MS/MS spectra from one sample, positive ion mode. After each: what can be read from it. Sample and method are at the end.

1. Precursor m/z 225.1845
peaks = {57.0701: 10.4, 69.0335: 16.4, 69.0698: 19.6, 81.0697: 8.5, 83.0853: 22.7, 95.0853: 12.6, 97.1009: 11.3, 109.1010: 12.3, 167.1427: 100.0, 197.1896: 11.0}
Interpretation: The ion is C14H25O2+. (p = 0.99). Retention time: 10.9 min.
Peak assignments: 57.0701 = C4H9+; 69.0335 = C4H5O+; 69.0698 = C5H9+; 81.0697 = C6H9+; 83.0853 = C6H11+; 95.0853 = C7H11+; 97.1009 = C7H13+; 109.1010 = C8H13+; 167.1427 = C11H19O+; 197.1896 = C13H25O+

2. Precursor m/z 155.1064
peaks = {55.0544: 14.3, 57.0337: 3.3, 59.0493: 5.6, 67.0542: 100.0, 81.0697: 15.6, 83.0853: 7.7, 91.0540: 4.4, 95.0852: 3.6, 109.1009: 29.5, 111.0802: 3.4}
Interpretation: The ion is C9H15O2+. (p = 1.00). Retention time: 11.0 min.
Peak assignments: 55.0544 = C4H7+; 59.0493 = C3H7O+; 67.0542 = C5H7+; 81.0697 = C6H9+; 83.0853 = C6H11+; 91.0540 = C7H7+; 109.1009 = C8H13+

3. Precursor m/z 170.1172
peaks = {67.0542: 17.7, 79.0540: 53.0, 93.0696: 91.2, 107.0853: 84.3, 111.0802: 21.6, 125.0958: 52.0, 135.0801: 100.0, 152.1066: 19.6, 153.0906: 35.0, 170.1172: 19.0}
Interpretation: The ion is C9H16NO2+. (p = 1.00). Retention time: 11.0 min.
Peak assignments: 67.0542 = C5H7+; 79.0540 = C6H7+; 93.0696 = C7H9+; 107.0853 = C8H11+; 111.0802 = C7H11O+; 125.0958 = C8H13O+; 135.0801 = C9H11O+; 152.1066 = C9H14NO+; 153.0906 = C9H13O2+; 170.1172 = C9H16NO2+ precursor

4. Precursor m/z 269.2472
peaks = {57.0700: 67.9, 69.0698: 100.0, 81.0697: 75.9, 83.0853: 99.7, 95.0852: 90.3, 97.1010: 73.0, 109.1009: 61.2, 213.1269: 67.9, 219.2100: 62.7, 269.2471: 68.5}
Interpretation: The ion is C17H33O2+. Likely class: Fatty Acyls. (p = 1.00). Retention time: 11.0 min.
Possible structures for C17H34O3 [M+H-H2O]+ (probability): methyl 7-hydroxyhexadecanoate, CCCCCCCCCC(O)CCCCCC(=O)OC (7%); methyl 10-hydroxyhexadecanoate, CCCCCCC(O)CCCCCCCCC(=O)OC (7%); methyl 8-hydroxyhexadecanoate, CCCCCCCCC(O)CCCCCCC(=O)OC (6%); methyl 6-hydroxyhexadecanoate, CCCCCCCCCCC(O)CCCCC(=O)OC (5%); methyl 9-hydroxyhexadecanoate, CCCCCCCC(O)CCCCCCCC(=O)OC (3%); other (72%)
Peak assignments: 57.0700 = C4H9+; 69.0698 = C5H9+; 81.0697 = C6H9+; 83.0853 = C6H11+; 95.0852 = C7H11+; 97.1010 = C7H13+; 109.1009 = C8H13+; 219.2100 = C16H27+; 269.2471 = C17H33O2+ precursor

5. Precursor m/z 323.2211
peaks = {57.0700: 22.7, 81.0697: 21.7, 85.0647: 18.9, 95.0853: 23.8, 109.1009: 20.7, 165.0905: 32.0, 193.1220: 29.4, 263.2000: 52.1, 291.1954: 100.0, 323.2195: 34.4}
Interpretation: The ion is C19H31O4+. (p = 1.00). Retention time: 11.0 min.
Peak assignments: 57.0700 = C4H9+; 81.0697 = C6H9+; 85.0647 = C5H9O+; 95.0853 = C7H11+; 109.1009 = C8H13+; 165.0905 = C10H13O2+; 193.1220 = C12H17O2+; 263.2000 = C17H27O2+; 291.1954 = C18H27O3+; 323.2195 = C19H31O4+ precursor

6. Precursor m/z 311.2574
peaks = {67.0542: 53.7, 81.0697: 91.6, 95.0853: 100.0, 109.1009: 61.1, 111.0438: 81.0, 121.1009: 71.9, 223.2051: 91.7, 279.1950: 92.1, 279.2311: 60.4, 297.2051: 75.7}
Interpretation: The ion is C19H35O3+. (p = 1.00). Retention time: 10.9 min.
Peak assignments: 67.0542 = C5H7+; 81.0697 = C6H9+; 95.0853 = C7H11+; 109.1009 = C8H13+; 111.0438 = C6H7O2+; 121.1009 = C9H13+; 223.2051 = C15H27O+; 279.2311 = C18H31O2+

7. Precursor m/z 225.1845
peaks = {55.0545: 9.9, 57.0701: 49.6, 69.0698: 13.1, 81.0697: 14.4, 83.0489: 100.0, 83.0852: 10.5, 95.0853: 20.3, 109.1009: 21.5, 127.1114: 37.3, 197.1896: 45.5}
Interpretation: The ion is C14H25O2+. (p = 1.00). Retention time: 11.0 min.
Peak assignments: 55.0545 = C4H7+; 57.0701 = C4H9+; 69.0698 = C5H9+; 81.0697 = C6H9+; 83.0489 = C5H7O+; 83.0852 = C6H11+; 95.0853 = C7H11+; 109.1009 = C8H13+; 127.1114 = C8H15O+; 197.1896 = C13H25O+

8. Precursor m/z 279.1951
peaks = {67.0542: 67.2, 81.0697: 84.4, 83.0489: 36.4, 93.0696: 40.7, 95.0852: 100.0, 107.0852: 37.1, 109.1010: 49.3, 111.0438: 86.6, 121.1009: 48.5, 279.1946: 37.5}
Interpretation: The ion is C17H27O3+. (p = 0.99). Retention time: 10.9 min.
Peak assignments: 67.0542 = C5H7+; 81.0697 = C6H9+; 83.0489 = C5H7O+; 93.0696 = C7H9+; 95.0852 = C7H11+; 107.0852 = C8H11+; 109.1010 = C8H13+; 111.0438 = C6H7O2+; 121.1009 = C9H13+; 279.1946 = C17H27O3+ precursor

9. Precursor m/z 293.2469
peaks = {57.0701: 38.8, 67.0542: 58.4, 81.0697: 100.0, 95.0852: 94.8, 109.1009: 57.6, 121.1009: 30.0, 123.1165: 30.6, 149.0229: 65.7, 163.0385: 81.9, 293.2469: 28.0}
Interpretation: The ion is C19H33O2+. (p = 1.00). Retention time: 10.9 min.
Peak assignments: 57.0701 = C4H9+; 67.0542 = C5H7+; 81.0697 = C6H9+; 95.0852 = C7H11+; 109.1009 = C8H13+; 121.1009 = C9H13+; 123.1165 = C9H15+; 293.2469 = C19H33O2+ precursor

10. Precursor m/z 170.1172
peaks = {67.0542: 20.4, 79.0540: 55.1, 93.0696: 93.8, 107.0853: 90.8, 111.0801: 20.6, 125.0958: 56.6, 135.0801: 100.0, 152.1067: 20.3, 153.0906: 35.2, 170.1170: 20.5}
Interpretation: The ion is C9H16NO2+. (p = 1.00). Retention time: 11.1 min.
Peak assignments: 67.0542 = C5H7+; 79.0540 = C6H7+; 93.0696 = C7H9+; 107.0853 = C8H11+; 111.0801 = C7H11O+; 125.0958 = C8H13O+; 135.0801 = C9H11O+; 152.1067 = C9H14NO+; 153.0906 = C9H13O2+; 170.1170 = C9H16NO2+ precursor

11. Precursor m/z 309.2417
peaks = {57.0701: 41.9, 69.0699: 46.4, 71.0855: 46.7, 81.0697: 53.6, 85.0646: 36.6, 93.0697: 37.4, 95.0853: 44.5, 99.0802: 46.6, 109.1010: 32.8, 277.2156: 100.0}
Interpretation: The ion is C19H33O3+. (p = 1.00). Retention time: 11.1 min.
Peak assignments: 57.0701 = C4H9+; 69.0699 = C5H9+; 71.0855 = C5H11+; 81.0697 = C6H9+; 85.0646 = C5H9O+; 93.0697 = C7H9+; 95.0853 = C7H11+; 99.0802 = C6H11O+; 109.1010 = C8H13+; 277.2156 = C18H29O2+

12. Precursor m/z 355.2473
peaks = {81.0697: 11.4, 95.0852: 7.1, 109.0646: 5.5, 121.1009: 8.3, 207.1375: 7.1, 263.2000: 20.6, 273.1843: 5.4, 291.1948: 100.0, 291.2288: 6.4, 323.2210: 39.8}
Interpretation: C20H35O5+; most likely C20H34O5 as [M+H]+. No structure assigned. (p = 0.93). Retention time: 10.9 min.
Peak assignments: 81.0697 = C6H9+; 95.0852 = C7H11+; 109.0646 = C7H9O+; 121.1009 = C9H13+; 207.1375 = C13H19O2+; 263.2000 = C17H27O2+; 273.1843 = C18H25O2+; 291.1948 = C18H27O3+; 323.2210 = C19H31O4+

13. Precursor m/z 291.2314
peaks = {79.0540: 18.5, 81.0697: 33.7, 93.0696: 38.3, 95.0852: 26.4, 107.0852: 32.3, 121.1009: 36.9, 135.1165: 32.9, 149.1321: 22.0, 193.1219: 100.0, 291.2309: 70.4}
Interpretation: The ion is C19H31O2+. (p = 1.00). Retention time: 10.9 min.
Peak assignments: 79.0540 = C6H7+; 81.0697 = C6H9+; 93.0696 = C7H9+; 95.0852 = C7H11+; 107.0852 = C8H11+; 121.1009 = C9H13+; 135.1165 = C10H15+; 149.1321 = C11H17+; 193.1219 = C12H17O2+; 291.2309 = C19H31O2+ precursor

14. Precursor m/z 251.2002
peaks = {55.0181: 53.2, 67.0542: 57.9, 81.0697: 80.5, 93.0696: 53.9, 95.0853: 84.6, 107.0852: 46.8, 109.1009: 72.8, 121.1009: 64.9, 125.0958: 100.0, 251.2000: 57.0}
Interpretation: The ion is C16H27O2+. (p = 1.00). Retention time: 11.0 min.
Peak assignments: 55.0181 = C3H3O+; 67.0542 = C5H7+; 81.0697 = C6H9+; 93.0696 = C7H9+; 95.0853 = C7H11+; 107.0852 = C8H11+; 109.1009 = C8H13+; 121.1009 = C9H13+; 125.0958 = C8H13O+; 251.2000 = C16H27O2+ precursor

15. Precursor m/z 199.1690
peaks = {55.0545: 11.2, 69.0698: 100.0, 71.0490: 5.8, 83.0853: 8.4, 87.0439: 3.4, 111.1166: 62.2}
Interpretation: The ion is C12H23O2+. (p = 1.00). Retention time: 11.0 min.
Peak assignments: 55.0545 = C4H7+; 69.0698 = C5H9+; 71.0490 = C4H7O+; 83.0853 = C6H11+; 111.1166 = C8H15+

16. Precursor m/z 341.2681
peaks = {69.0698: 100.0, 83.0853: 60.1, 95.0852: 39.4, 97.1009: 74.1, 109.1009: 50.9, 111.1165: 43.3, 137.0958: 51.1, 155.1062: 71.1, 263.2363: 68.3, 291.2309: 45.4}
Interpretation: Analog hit: FA 18:1;O methyl ester | [M+H-H2O]+ | delta +46.0055 | +CH2O2. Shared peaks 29, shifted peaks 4. Ion formula C20H37O4+. The formula is firmer than the structure. Retention time: 10.9 min.
Peak assignments: 69.0698 = C5H9+; 83.0853 = C6H11+; 95.0852 = C7H11+; 97.1009 = C7H13+; 109.1009 = C8H13+; 111.1165 = C8H15+; 137.0958 = C9H13O+; 155.1062 = C9H15O2+; 263.2363 = C18H31O+; 291.2309 = C19H31O2+

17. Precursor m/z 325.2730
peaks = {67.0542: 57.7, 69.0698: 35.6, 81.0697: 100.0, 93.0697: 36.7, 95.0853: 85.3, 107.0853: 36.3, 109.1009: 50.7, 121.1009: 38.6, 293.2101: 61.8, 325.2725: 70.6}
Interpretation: The ion is C20H37O3+. (p = 0.98). Retention time: 10.9 min.
Peak assignments: 67.0542 = C5H7+; 69.0698 = C5H9+; 81.0697 = C6H9+; 93.0697 = C7H9+; 95.0853 = C7H11+; 107.0853 = C8H11+; 109.1009 = C8H13+; 121.1009 = C9H13+; 325.2725 = C20H37O3+ precursor

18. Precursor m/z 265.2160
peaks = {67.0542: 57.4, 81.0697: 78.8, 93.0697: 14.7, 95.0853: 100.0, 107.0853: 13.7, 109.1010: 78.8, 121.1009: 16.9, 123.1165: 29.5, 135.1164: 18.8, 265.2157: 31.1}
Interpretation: The ion is C17H29O2+. (p = 1.00). Retention time: 11.1 min.
Peak assignments: 67.0542 = C5H7+; 81.0697 = C6H9+; 93.0697 = C7H9+; 95.0853 = C7H11+; 107.0853 = C8H11+; 109.1010 = C8H13+; 121.1009 = C9H13+; 123.1165 = C9H15+; 135.1164 = C10H15+; 265.2157 = C17H29O2+ precursor

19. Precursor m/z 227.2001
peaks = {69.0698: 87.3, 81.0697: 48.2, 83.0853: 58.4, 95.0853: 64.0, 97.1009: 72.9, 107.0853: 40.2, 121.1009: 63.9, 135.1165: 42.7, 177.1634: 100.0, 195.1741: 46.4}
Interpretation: The ion is C14H27O2+. Likely class: Fatty Acyls. (p = 1.00). Retention time: 11.1 min.
Peak assignments: 69.0698 = C5H9+; 81.0697 = C6H9+; 83.0853 = C6H11+; 95.0853 = C7H11+; 97.1009 = C7H13+; 107.0853 = C8H11+; 121.1009 = C9H13+; 177.1634 = C13H21+; 195.1741 = C13H23O+

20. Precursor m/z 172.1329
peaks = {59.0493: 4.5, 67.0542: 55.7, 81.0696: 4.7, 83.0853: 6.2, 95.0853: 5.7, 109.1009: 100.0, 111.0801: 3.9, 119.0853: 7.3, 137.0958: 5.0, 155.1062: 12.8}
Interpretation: The ion is C9H18NO2+. Possibly formed in the source. (p = 1.00). Retention time: 11.1 min.
Peak assignments: 59.0493 = C3H7O+; 67.0542 = C5H7+; 81.0696 = C6H9+; 83.0853 = C6H11+; 95.0853 = C7H11+; 109.1009 = C8H13+; 119.0853 = C9H11+; 137.0958 = C9H13O+; 155.1062 = C9H15O2+

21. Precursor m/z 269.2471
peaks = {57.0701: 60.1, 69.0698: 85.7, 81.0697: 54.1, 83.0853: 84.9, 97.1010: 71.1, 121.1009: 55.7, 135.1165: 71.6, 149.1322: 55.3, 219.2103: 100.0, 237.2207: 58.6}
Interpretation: The ion is C17H33O2+. (p = 1.00). Retention time: 11.1 min.
Possible structures for C17H34O3 [M+H-H2O]+ (probability): methyl 7-hydroxyhexadecanoate, CCCCCCCCCC(O)CCCCCC(=O)OC (7%); methyl 10-hydroxyhexadecanoate, CCCCCCC(O)CCCCCCCCC(=O)OC (7%); methyl 8-hydroxyhexadecanoate, CCCCCCCCC(O)CCCCCCC(=O)OC (6%); methyl 6-hydroxyhexadecanoate, CCCCCCCCCCC(O)CCCCC(=O)OC (5%); methyl 9-hydroxyhexadecanoate, CCCCCCCC(O)CCCCCCCC(=O)OC (3%); other (72%)
Peak assignments: 57.0701 = C4H9+; 69.0698 = C5H9+; 81.0697 = C6H9+; 83.0853 = C6H11+; 97.1010 = C7H13+; 121.1009 = C9H13+; 135.1165 = C10H15+; 219.2103 = C16H27+; 237.2207 = C16H29O+

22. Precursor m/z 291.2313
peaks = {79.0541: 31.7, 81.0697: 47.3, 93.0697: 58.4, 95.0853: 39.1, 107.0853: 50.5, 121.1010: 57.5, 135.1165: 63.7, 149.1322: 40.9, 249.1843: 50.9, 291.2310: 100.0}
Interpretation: The ion is C19H31O2+. (p = 1.00). Retention time: 11.0 min.
Peak assignments: 79.0541 = C6H7+; 81.0697 = C6H9+; 93.0697 = C7H9+; 95.0853 = C7H11+; 107.0853 = C8H11+; 121.1010 = C9H13+; 135.1165 = C10H15+; 149.1322 = C11H17+; 249.1843 = C16H25O2+; 291.2310 = C19H31O2+ precursor

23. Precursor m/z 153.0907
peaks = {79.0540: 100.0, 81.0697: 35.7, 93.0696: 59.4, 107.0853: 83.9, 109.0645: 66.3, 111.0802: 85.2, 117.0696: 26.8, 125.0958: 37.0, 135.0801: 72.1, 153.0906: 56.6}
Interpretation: The ion is C9H13O2+. (p = 1.00). Retention time: 10.9 min.
Peak assignments: 79.0540 = C6H7+; 81.0697 = C6H9+; 93.0696 = C7H9+; 107.0853 = C8H11+; 109.0645 = C7H9O+; 111.0802 = C7H11O+; 117.0696 = C9H9+; 125.0958 = C8H13O+; 135.0801 = C9H11O+; 153.0906 = C9H13O2+ precursor

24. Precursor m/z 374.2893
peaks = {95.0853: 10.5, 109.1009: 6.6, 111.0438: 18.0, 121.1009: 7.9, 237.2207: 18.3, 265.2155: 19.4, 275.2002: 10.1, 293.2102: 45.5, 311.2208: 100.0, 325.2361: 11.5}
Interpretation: The ion is C20H40NO5+. (p = 1.00). Retention time: 11.1 min.
Peak assignments: 95.0853 = C7H11+; 109.1009 = C8H13+; 111.0438 = C6H7O2+; 121.1009 = C9H13+; 237.2207 = C16H29O+; 265.2155 = C17H29O2+; 275.2002 = C18H27O2+; 293.2102 = C18H29O3+; 311.2208 = C18H31O4+; 325.2361 = C19H33O4+

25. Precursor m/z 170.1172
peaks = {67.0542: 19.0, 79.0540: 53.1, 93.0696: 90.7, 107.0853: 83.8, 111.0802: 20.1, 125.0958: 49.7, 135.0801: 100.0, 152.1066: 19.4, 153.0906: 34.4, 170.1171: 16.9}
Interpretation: The ion is C9H16NO2+. (p = 1.00). Retention time: 10.9 min.
Peak assignments: 67.0542 = C5H7+; 79.0540 = C6H7+; 93.0696 = C7H9+; 107.0853 = C8H11+; 111.0802 = C7H11O+; 125.0958 = C8H13O+; 135.0801 = C9H11O+; 152.1066 = C9H14NO+; 153.0906 = C9H13O2+; 170.1171 = C9H16NO2+ precursor

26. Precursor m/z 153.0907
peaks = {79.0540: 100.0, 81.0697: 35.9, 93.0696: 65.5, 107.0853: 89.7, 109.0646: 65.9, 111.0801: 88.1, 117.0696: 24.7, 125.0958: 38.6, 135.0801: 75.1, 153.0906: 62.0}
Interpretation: The ion is C9H13O2+. (p = 1.00). Retention time: 11.0 min.
Peak assignments: 79.0540 = C6H7+; 81.0697 = C6H9+; 93.0696 = C7H9+; 107.0853 = C8H11+; 109.0646 = C7H9O+; 111.0801 = C7H11O+; 117.0696 = C9H9+; 125.0958 = C8H13O+; 135.0801 = C9H11O+; 153.0906 = C9H13O2+ precursor

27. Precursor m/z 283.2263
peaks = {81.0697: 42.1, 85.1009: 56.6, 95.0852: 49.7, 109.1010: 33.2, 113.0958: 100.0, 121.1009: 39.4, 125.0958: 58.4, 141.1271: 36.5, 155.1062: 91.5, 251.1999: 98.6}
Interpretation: The ion is C17H31O3+. (p = 1.00). Retention time: 11.0 min.
Peak assignments: 81.0697 = C6H9+; 85.1009 = C6H13+; 95.0852 = C7H11+; 109.1010 = C8H13+; 113.0958 = C7H13O+; 121.1009 = C9H13+; 125.0958 = C8H13O+; 141.1271 = C9H17O+; 155.1062 = C9H15O2+; 251.1999 = C16H27O2+

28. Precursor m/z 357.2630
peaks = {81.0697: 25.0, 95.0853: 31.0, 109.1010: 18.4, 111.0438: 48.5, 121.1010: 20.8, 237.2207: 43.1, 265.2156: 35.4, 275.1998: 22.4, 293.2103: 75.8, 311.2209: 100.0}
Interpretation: C20H37O5+; most likely C20H36O5 as [M+H]+. No structure assigned. (p = 0.93). Retention time: 11.1 min.
Peak assignments: 81.0697 = C6H9+; 95.0853 = C7H11+; 109.1010 = C8H13+; 111.0438 = C6H7O2+; 121.1010 = C9H13+; 237.2207 = C16H29O+; 265.2156 = C17H29O2+; 275.1998 = C18H27O2+; 293.2103 = C18H29O3+; 311.2209 = C18H31O4+

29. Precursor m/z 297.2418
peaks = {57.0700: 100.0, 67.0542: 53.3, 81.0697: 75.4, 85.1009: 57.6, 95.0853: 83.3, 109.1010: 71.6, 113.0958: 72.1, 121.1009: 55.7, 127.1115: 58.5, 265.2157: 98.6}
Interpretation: The ion is C18H33O3+. (p = 1.00). Retention time: 11.1 min.
Peak assignments: 57.0700 = C4H9+; 67.0542 = C5H7+; 81.0697 = C6H9+; 85.1009 = C6H13+; 95.0853 = C7H11+; 109.1010 = C8H13+; 113.0958 = C7H13O+; 121.1009 = C9H13+; 127.1115 = C8H15O+; 265.2157 = C17H29O2+

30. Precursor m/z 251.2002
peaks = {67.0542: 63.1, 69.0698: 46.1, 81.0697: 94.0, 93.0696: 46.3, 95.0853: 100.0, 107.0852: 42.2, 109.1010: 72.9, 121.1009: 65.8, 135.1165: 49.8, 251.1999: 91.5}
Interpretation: The ion is C16H27O2+. Likely class: Fatty Acyls. (p = 1.00). Retention time: 10.9 min.
Peak assignments: 67.0542 = C5H7+; 69.0698 = C5H9+; 81.0697 = C6H9+; 93.0696 = C7H9+; 95.0853 = C7H11+; 107.0852 = C8H11+; 109.1010 = C8H13+; 121.1009 = C9H13+; 135.1165 = C10H15+; 251.1999 = C16H27O2+ precursor

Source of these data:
Source given for the study: environmental samples
This injection: extract: PPL solid-phase extraction; material: algae extract 45% in marine DOM; method: laboratory 16
Project: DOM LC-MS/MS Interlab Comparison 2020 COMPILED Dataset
